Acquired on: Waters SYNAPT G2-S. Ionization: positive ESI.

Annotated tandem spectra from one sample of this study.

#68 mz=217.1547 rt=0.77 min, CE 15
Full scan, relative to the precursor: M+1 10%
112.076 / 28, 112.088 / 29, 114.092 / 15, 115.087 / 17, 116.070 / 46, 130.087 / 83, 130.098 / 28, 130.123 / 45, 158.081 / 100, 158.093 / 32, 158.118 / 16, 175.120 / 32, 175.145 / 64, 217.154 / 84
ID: Likely formula C10H20N2O3 ([M+H]+, ion C10H21N2O3+). Likely class: Carboxylic acids and derivatives.
Ranked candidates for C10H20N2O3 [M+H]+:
  0.21 CC(=O)NC(CCCNC(C)C)C(=O)O (in silico)
  0.79 none of these
Assigned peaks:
  112.076 = C6H10NO+ loss of C4H11NO2
  114.092 = C6H12NO+ loss of C4H9NO2
  115.087 = C5H11N2O+ loss of C5H10O2
  116.070 = C5H10NO2+ loss of C5H11NO
  130.087 = C6H12NO2+ loss of C4H9NO
  130.123 = C7H16NO+ loss of C3H5NO2
  158.081 = C7H12NO3+ loss of C3H9N
  158.118 = C8H16NO2+ loss of C2H5NO
  175.145 = C8H19N2O2+ loss of C2H2O
  217.154 = C10H21N2O3+ (precursor)

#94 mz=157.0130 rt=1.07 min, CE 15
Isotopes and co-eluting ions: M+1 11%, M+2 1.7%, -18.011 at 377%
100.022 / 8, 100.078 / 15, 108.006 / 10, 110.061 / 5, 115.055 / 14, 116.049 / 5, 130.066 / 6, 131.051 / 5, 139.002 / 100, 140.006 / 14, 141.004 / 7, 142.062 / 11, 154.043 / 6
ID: The ion is C6H5O5+.
Ranked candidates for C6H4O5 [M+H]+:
  0.34 2,5-Furandicarboxylic acid, O=C(O)c1ccc(C(=O)O)o1
  0.66 none of these

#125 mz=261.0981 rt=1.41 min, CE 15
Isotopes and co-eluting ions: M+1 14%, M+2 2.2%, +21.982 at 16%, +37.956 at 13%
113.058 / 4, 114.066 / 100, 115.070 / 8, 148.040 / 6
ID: Best ion formula, uncertain: C12H13N4O3+.
Assigned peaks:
  114.066 = C4H8N3O+ loss of C8H5NO2
  148.040 = C8H6NO2+ loss of C4H7N3O
